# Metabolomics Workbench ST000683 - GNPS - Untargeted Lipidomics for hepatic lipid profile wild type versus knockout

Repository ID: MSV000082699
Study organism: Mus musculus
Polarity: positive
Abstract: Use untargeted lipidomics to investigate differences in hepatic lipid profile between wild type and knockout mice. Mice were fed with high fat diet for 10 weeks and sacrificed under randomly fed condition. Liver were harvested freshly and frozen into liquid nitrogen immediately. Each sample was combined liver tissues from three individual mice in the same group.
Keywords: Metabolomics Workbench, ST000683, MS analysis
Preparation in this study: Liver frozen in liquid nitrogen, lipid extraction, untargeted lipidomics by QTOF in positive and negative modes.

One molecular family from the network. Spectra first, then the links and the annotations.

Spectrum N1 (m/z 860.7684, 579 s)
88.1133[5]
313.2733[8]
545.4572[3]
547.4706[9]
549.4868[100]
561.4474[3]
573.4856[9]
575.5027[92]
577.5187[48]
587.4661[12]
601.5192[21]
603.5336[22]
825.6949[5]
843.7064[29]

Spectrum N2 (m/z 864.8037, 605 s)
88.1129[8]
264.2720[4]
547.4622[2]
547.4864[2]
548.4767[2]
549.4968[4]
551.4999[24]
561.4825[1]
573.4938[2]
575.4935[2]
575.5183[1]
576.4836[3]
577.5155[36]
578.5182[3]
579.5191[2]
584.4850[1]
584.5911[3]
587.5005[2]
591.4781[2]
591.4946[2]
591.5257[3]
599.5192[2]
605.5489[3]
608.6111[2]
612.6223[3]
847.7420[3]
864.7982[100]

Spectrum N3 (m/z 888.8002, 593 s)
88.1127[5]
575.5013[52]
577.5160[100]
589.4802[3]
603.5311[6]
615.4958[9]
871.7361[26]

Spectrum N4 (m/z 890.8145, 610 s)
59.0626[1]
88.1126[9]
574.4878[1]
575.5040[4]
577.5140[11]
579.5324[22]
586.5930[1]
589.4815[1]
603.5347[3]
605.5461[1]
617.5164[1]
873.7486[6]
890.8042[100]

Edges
N3 to N4: +2.0142, +H2
N1 to N3: +28.0318, +C2H4
N2 to N3: +23.9965, +C2

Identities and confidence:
N3: triacylglycerol; TG 53:3; C56H102O6; [M+NH4]+.
N4: Composition C56H108NO6+; not identified further. Class: Glycerolipids.
N1: Fragments: 575.5027 C37H67O4+, 549.4868 C35H65O4+. [M+NH4]+ of TG 51:3, C54H98O6 (rule-based lipid annotation).
N2: Peaks explained: 605.5489 C39H73O4+, 577.5155 C37H69O4+, 551.4999 C35H67O4+. Composition C54H106NO6+; not identified further. (p = 0.93)
